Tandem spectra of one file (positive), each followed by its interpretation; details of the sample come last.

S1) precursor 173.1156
MINOR [≤ 15 %]	85.027 [C4H5O2+] 91.059 93.068 95.051 [C6H7O+] 95.086 [C7H11+] 96.088 99.079 [C6H11O+] 101.065 113.058 119.083 126.998 132.004 132.032 143.998 148.975 150.012 154.968 156.112 157.109 173.117 [C9H17O3+ precursor]
MAJOR [> 15 %]	109.099 [C8H13+] 137.095 [C9H13O+] 155.106 [C9H15O2+]
What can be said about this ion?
Ion C9H17O3+, likely [M+H]+ of C9H16O3; structure open. Retention 3.8 min.
Possible structures for C9H16O3 [M+H]+ (probability): Hexacyclonate, O=C(O)CC1(CO)CCCCC1: 0.24 | 6-(2-hydroxybutyl)oxan-2-one, CCC(O)CC1CCCC(=O)O1: 0.09 | FA 9:1+1O, O=CCCCCCCCC(=O)O: 0.08 | 8-oxo-nonanoic acid, CC(=O)CCCCCCC(=O)O: 0.07 | none of these: 0.52

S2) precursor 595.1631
MAJOR [> 15 %]	281.137 [C15H21O5+] 283.150 295.063 297.133 [C15H21O6+] 307.058 [C18H11O5+] 308.062 311.146 321.075 [C19H13O5+] 323.155 325.068 326.075 327.081 337.066 [C19H13O6+] 349.070 355.079 [C19H15O7+] 361.067 365.100 [C21H17O6+] 379.080 391.080 403.088 [C16H19O12+] 410.110 427.106 439.100 457.112 [C23H21O10+] 458.124 499.124 [C25H23O11+] 577.161 [C27H29O14+] 595.166 [C27H31O15+ precursor]
Which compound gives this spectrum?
Composition C27H31O15+; not identified further. Retention 2.6 min.

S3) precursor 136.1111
MINOR [≤ 15 %]	81.071 [C6H9+] 107.086 [C8H11+] 121.089 121.966
MAJOR [> 15 %]	136.112 [C9H14N+ precursor]
What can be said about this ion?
Composition C9H14N+; not identified further. Retention 7.1 min.

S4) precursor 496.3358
MINOR [≤ 15 %]	105.112 124.998 [C2H6O4P+] 166.063 185.075 185.079 233.074 313.276 419.271 478.328 [C24H49NO6P+] 479.340
MAJOR [> 15 %]	104.106 [C5H14NO+] 184.074 496.340 [C24H51NO7P+ precursor]
What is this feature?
Composition C24H51NO7P+; not identified further. Likely class: Glycerophospholipids. Retention 5.8 min.

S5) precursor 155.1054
MINOR [≤ 15 %]	81.073 85.028 [C4H5O2+] 86.033 91.048 93.068 [C7H9+] 96.090 97.001 98.959 99.045 [C5H7O2+] 101.059 [C5H9O2+] 109.062 110.098 111.079 [C7H11O+] 113.974 120.091 127.112 [C8H15O+] 136.072 138.101 145.061 147.059
MAJOR [> 15 %]	95.085 [C7H11+] 109.102 [C8H13+] 119.087 [C9H11+] 137.093 155.106 [C9H15O2+ precursor]
Annotation?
Ion C9H15O2+, likely [M+H]+ of C9H14O2; structure open. Likely class: Lactones. Retention 3.8 min.
Possible structures for C9H14O2 [M+H]+ (probability): Octahydrocoumarin, trans-(-)-, O=C1CCC2CCCCC2O1: 0.33 | 5-pent-1-enyloxolan-2-one, CCCC=CC1CCC(=O)O1: 0.18 | 5-(3-methylbut-1-enyl)oxolan-2-one, CC(C)C=CC1CCC(=O)O1: 0.05 | 5-(2,2-dimethylcyclopropyl)oxolan-2-one, CC1(C)CC1C1CCC(=O)O1: 0.03 | none of these: 0.41

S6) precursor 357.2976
MINOR [≤ 15 %]	75.039 99.084 111.082 [C7H11O+] 122.109 125.096 [C8H13O+] 128.108 137.132 [C10H17+] 163.117 184.175 191.176 215.144 236.116 283.262 [C18H35O2+] 310.320 311.310 319.167 337.214
MAJOR [> 15 %]	95.088 121.104 135.117 [C10H15+] 139.109 247.240 [C18H31+] 265.251 [C18H33O+] 266.255 338.348 339.287 [C21H39O3+] 340.286 355.252
Identity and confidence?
Composition C21H41O4+; not identified further. Retention 7.5 min.

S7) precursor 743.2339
MINOR [≤ 15 %]	85.026 129.054 [C6H9O3+] 145.047 153.017 [C7H5O4+] 195.028 [C9H7O5+] 196.033 219.028 [C11H7O5+] 249.111 [C14H17O4+] 297.073 308.080 315.087 [C17H15O6+] 316.085 339.093 [C12H19O11+] 369.098 383.114 402.141 417.117 [C21H21O9+] 419.135 [C21H23O9+] 420.135 436.128 483.177 [C30H27O6+] 563.174 [C27H31O13+]
MAJOR [> 15 %]	263.053 [C13H11O6+] 273.075 [C15H13O5+] 274.081 401.123 [C21H21O8+] 435.130 581.185 [C27H33O14+]
Annotation?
Ion C33H43O19+, likely [M+H]+ of C33H42O19; structure open. Likely class: Flavonoids. Retention 2.6 min.

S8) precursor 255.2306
MINOR [≤ 15 %]	129.091 [C7H13O2+] 167.140
MAJOR [> 15 %]	85.099 95.083 97.062 107.084 [C8H11+] 109.100 [C8H13+] 115.130 121.100 [C9H13+] 123.118 [C9H15+] 125.094 [C8H13O+] 127.147 [C9H19+] 135.114 139.111 [C9H15O+] 141.128 [C9H17O+] 149.131 153.127 [C10H17O+] 163.148 171.139 [C10H19O2+] 177.162 [C13H21+] 185.151 213.185 [C13H25O2+] 219.209 [C16H27+] 220.215 237.222 [C16H29O+] 238.226 239.233 255.232 [C16H31O2+ precursor]
What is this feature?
Composition C16H31O2+; not identified further. Retention 7.4 min.

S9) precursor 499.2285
MAJOR [> 15 %]	131.047 [C7H8NaO+] 193.085 195.070 196.142 207.100 215.051 240.158 249.088 254.123 261.108 [C13H18NaO4+] 262.118 271.105 282.143 283.700 288.071 293.133 [C14H22NaO5+] 307.197 318.997 327.131 341.251 [C23H33O2+] 347.143 [C17H24NaO6+] 348.160 358.143 359.122 420.156 441.256 485.191 497.251
Annotation?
Ion C26H36NaO8+, likely [2M+Na]+ of C13H18O4; structure open. Likely class: Benzene and substituted derivatives. This ion alone may not settle the call. Retention 4.1 min.

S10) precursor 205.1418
MINOR [≤ 15 %]	81.070 [C6H9+] 95.087 [C7H11+] 98.068 99.078 128.059 142.095 149.096 159.121 182.073 187.133 [C10H19O3+] 195.070 205.140
MAJOR [> 15 %]	97.066 [C6H9O+] 123.080 [C8H11O+] 141.091 [C8H13O2+]
What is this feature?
Ion C10H21O4+, likely [M+H]+ of C10H20O4; structure open. Retention 2.8 min.

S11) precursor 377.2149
MINOR [≤ 15 %]	85.028 97.100 [C7H13+] 143.107 172.106 190.116
MAJOR [> 15 %]	125.095 [C8H13O+] 171.101 [C9H15O3+] 189.112 [C9H17O4+]
Best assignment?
Composition C18H33O8+; not identified further. Likely class: Fatty Acyls. Retention 3.2 min.

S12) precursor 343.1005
MINOR [≤ 15 %]	97.030 99.049 109.029 123.042 [C7H7O2+] 127.039 [C6H7O3+] 155.072 163.033 163.073 165.055 [C9H9O3+] 167.067 181.082 182.051 193.050 [C10H9O4+] 199.059 [C9H11O5+] 201.003 209.069 291.146 296.214 298.125 325.093 [C15H17O8+] 326.099 327.085 335.178 341.195
MAJOR [> 15 %]	181.049 [C9H9O4+] 343.102 [C15H19O9+ precursor]
Which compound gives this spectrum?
Composition C15H19O9+; not identified further. Retention 2.9 min.

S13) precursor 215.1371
MINOR [≤ 15 %]	89.089 93.076 99.056 [C4H7N2O+] 112.073 119.084 [C9H11+] 125.094 [C8H13O+] 137.095 [C9H13O+] 138.094 139.078 139.099 143.111 153.094 155.128 163.084 170.117 [C9H16NO2+] 173.061 173.136 179.105 180.076 196.103 197.066 198.136 212.050
MAJOR [> 15 %]	109.100 [C8H13+] 154.122 [C9H16NO+] 172.132 [C9H18NO2+] 197.127 [C10H17N2O2+] 215.137 [C10H19N2O3+ precursor]
What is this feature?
Ion C10H19N2O3+, likely [M+H]+ of C10H18N2O3; structure open. Retention 2.7 min.
Possible structures for C10H18N2O3 [M+H]+ (probability): Dethiobiotin, CC1NC(=O)NC1CCCCCC(=O)O: 0.37 | 2-[1-[(carbamoylamino)methyl]cyclohexyl]acetic acid, NC(=O)NCC1(CC(=O)O)CCCCC1: 0.16 | none of these: 0.47

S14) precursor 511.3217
MINOR [≤ 15 %]	253.140 268.159 269.162 343.103 509.247
MAJOR [> 15 %]	181.050 [C9H9O4+] 267.158
What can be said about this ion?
Composition C26H48NaO8+; not identified further. Retention 3.0 min.

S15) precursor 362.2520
MINOR [≤ 15 %]	76.039 [C2H6NO2+] 95.083 109.101 [C8H13+] 113.098 123.119 160.122 167.068 199.130 214.145 215.176 233.191 [C16H25O+] 235.082 269.212 [C16H29O3+] 308.267 309.226 328.236 345.171
MAJOR [> 15 %]	251.200 [C16H27O2+] 308.222 [C18H30NO3+] 326.232 [C18H32NO4+] 327.238 344.239 [C18H34NO5+] 362.250 [C18H36NO6+ precursor]
What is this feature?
Ion C18H36NO6+, likely [M+H]+ of C18H35NO6; structure open. Likely class: Carboxylic acids and derivatives. Retention 3.3 min.
Possible structures for C18H35NO6 [M+H]+ (probability): O=C(O)CNC(=O)CCCCCCCC(O)C(O)CCCCCCO (in silico): 0.17 | none of these: 0.83

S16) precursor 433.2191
MINOR [≤ 15 %]	87.044 [C4H7O2+] 133.063 [C9H9O+] 159.083 173.055 185.058 [C12H9O2+] 187.075 [C12H11O2+] 239.086 309.179 350.188 397.125 410.978 415.235
MAJOR [> 15 %]	107.049 [C7H7O+] 121.062 131.051 [C9H7O+] 147.081 [C10H11O+] 173.095 [C12H13O+] 187.112 [C13H15O+] 189.127 [C13H17O+] 203.072 [C12H11O3+] 227.127 [C12H19O4+] 307.171 308.172 349.181 [C23H25O3+] 361.178 [C24H25O3+] 379.192 [C24H27O4+] 431.227 433.218 [C24H33O7+ precursor]
What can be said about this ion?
Ion C24H33O7+, likely [M+H]+ of C24H32O7; structure open. Retention 3.7 min.

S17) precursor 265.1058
MINOR [≤ 15 %]	111.031 127.058 134.096 144.106 145.066 [C10H9O+] 149.094 157.069 163.087 174.064 175.072 179.084 184.056 191.069 218.090 223.045 231.166 244.097 249.041 257.066
MAJOR [> 15 %]	173.058 [C11H9O2+] 190.063 203.074 205.084 [C12H13O3+] 206.089 217.087 [C13H13O3+] 223.096 [C12H15O4+] 235.093 265.105 [C14H17O5+ precursor]
Identity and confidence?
Composition C14H17O5+; not identified further. Retention 3.7 min.

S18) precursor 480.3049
MINOR [≤ 15 %]	121.099 [C9H13+] 125.099 135.108 139.076 [C8H11O2+] 167.066 167.153 209.107 209.162 214.252 [C14H32N+] 265.251 [C18H33O+] 277.218 295.221 296.285 299.006 303.195 310.162 340.291 350.683 363.201 415.165 419.250 [C21H40O6P+] 424.270 429.244 454.744 463.290 477.272 478.359
MAJOR [> 15 %]	339.288 [C21H39O3+]
Best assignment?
Composition C23H47NO7P+; not identified further. Likely class: Glycerophospholipids. Retention 5.9 min.

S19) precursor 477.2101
MINOR [≤ 15 %]	197.054 199.075 [C13H11O2+] 207.078 [C15H11O+] 209.095 [C15H13O+] 211.071 220.085 223.074 [C15H11O2+] 223.111 [C16H15O+] 225.089 [C15H13O2+] 233.130 [C18H17+] 251.160 261.126 [C19H17O+] 265.178 [C16H25O3+] 267.155 269.134 280.144 281.148 315.161 [C19H23O4+] 335.102 407.114 435.202 [C23H31O8+]
MAJOR [> 15 %]	233.076 237.090 [C16H13O2+] 251.107 [C17H15O2+] 265.140 [C15H21O4+] 279.137 [C19H19O2+] 297.150 [C19H21O3+] 298.151
Identity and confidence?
Ion C25H33O9+, likely [M+H]+ of C25H32O9; structure open. Retention 3.4 min.

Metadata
Sample origin: Homo sapiens
Acquired on: maXis
Time: 4 months after first collection (Time2)
Material: hand skin swab
Method: maXis Impact, ESI positive
Extract: ethanol-water (1:1)
Project: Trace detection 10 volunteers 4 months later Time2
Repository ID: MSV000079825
